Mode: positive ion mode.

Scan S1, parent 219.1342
60.045:100[C2H6NO+] 86.097:81[C5H12N+] 90.055:65[C3H8NO2+] 99.026:13 116.053:64 116.071:21[C5H10NO2+] 132.102:77[C6H14NO2+] 173.129:39[C8H17N2O2+] 184.097:10[C9H14NO3+] 202.053:28
C9H19N2O4+; most likely C9H18N2O4 as [M+H]+. No structure assigned. Retention time: 32 s.

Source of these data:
Organism or sample type: Rattus
Acquired on: Q Exactive
Preparation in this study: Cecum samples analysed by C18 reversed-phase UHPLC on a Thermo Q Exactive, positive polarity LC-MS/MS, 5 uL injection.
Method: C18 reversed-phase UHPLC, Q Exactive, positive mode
Material: cecum
Title: SEED - Rat Cecum
Accession: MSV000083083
